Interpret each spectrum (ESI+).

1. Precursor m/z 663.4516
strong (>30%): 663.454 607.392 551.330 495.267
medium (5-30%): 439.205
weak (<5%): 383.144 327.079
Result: [M+H]+, C42H63O4P, CC(C)(C)c1ccc(OP(=O)(Oc2ccc(C(C)(C)C)cc2C(C)(C)C)Oc2ccc(C(C)(C)C)cc2C(C)(C)C)c(C(C)(C)C)c1, Tris(2,4-di-tert-butylphenyl)phosphate [level 2] Isomers are not excluded. Belongs to Organic acids and derivatives / Organic phosphoric acids and derivatives. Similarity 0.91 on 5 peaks. Eluted at 454 s.

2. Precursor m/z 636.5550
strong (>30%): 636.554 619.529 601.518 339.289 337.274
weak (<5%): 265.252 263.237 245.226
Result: DG 18:1_18:2, C39H70O5, [M+NH4]+; diacylglycerol by its class-specific fragments. Double-bond positions are not determined. Eluted at 456 s.

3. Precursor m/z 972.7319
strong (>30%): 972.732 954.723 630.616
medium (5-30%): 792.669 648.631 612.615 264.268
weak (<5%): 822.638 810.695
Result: Lipid Hex2Cer 18:1;O2/24:1 (C54H101NO13, [M+H]+), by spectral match. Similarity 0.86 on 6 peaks. Eluted at 457 s.

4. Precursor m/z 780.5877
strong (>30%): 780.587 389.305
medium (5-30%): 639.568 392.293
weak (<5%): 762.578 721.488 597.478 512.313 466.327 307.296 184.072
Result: Composition C45H83NO7P+; not identified further. Estimated probability 1.00. Eluted at 459 s.

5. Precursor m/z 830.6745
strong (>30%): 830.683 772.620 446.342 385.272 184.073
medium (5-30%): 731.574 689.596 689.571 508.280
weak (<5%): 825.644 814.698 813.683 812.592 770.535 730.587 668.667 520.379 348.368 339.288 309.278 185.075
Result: Unknown. Eluted at 462 s.

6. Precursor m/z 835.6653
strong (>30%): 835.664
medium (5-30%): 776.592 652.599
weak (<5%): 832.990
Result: [M+Na]+ of SM 42:2;O2, C47H93N2O6P. Estimated probability 0.95. Eluted at 464 s.

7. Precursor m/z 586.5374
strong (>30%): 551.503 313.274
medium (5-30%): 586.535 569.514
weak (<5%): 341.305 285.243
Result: diacylglycerol; DG 16:0_16:0; C35H68O5; [M+NH4]+. Eluted at 472 s.

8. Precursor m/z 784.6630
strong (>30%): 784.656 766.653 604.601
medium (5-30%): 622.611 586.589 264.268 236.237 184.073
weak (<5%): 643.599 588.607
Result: Ion C46H90NO8+, likely [M+H]+ of C46H89NO8; structure open. Class: Sphingolipids. Estimated probability 1.00. Eluted at 472 s.

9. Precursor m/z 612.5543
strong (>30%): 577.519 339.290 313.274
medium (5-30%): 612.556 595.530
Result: Lipid: DG 16:0_18:1 (C37H70O5, [M+NH4]+). Eluted at 474 s.

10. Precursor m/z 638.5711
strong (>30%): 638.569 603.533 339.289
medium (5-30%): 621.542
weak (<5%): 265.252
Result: DG 18:1_18:1, C39H72O5, [M+NH4]+; diacylglycerol by its class-specific fragments. Chain lengths come from the fragments; sn-positions and double-bond positions are open. Eluted at 476 s.

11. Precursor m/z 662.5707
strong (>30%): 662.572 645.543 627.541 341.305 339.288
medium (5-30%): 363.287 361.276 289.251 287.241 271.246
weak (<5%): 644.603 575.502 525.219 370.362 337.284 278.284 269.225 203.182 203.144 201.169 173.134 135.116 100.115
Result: Fragments are those of a diacylglycerol. Mass fits DG 38:4, C41H72O5, as [M+NH4]+. Sum composition; the individual chains are not resolved. Eluted at 477 s.

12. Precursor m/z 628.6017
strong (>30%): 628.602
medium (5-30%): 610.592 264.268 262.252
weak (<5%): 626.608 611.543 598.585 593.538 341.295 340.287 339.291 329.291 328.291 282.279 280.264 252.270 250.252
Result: Composition C42H78NO2+; not identified further. Estimated probability 0.99. Eluted at 484 s.

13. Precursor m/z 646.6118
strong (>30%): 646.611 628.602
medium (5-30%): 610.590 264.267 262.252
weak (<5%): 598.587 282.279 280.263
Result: Composition C42H80NO3+; not identified further. Class: Sphingolipids. Estimated probability 0.99. Eluted at 485 s.

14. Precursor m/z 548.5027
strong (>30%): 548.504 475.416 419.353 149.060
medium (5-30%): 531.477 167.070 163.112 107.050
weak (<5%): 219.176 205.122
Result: Composition C35H66NO3+; not identified further. Class: Fatty Acyls. Estimated probability 1.00. Eluted at 486 s.

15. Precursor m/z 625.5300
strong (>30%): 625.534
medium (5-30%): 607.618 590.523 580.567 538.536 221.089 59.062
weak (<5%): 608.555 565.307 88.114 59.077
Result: No confident match or formula. Eluted at 487 s.

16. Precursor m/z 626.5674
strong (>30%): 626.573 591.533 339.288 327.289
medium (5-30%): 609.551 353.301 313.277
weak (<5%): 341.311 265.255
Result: Ion C38H76NO5+, likely [M+NH4]+ of C38H72O5; structure open. Class: Glycerolipids. Estimated probability 1.00. Eluted at 487 s.

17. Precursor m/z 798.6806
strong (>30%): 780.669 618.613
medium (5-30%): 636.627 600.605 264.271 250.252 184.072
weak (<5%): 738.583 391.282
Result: Ion C47H92NO8+, likely [M+H]+ of C47H91NO8; structure open. Class: Sphingolipids. Estimated probability 0.99. Eluted at 487 s.

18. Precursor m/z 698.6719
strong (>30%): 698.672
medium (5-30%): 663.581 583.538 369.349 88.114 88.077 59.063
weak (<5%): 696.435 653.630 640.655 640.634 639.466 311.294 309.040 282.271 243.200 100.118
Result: Not annotated. Eluted at 489 s.

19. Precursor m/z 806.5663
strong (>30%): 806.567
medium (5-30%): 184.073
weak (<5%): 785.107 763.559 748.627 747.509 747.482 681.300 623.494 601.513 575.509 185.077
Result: Fragments are those of a phosphatidylcholine. Mass fits PC 38:6, C46H80NO8P, as [M+H]+. Sum composition; the individual chains are not resolved. Eluted at 493 s.

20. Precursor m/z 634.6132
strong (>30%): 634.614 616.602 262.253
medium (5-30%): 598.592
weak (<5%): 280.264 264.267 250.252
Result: Composition C41H80NO3+; not identified further. Estimated probability 1.00. Eluted at 494 s.

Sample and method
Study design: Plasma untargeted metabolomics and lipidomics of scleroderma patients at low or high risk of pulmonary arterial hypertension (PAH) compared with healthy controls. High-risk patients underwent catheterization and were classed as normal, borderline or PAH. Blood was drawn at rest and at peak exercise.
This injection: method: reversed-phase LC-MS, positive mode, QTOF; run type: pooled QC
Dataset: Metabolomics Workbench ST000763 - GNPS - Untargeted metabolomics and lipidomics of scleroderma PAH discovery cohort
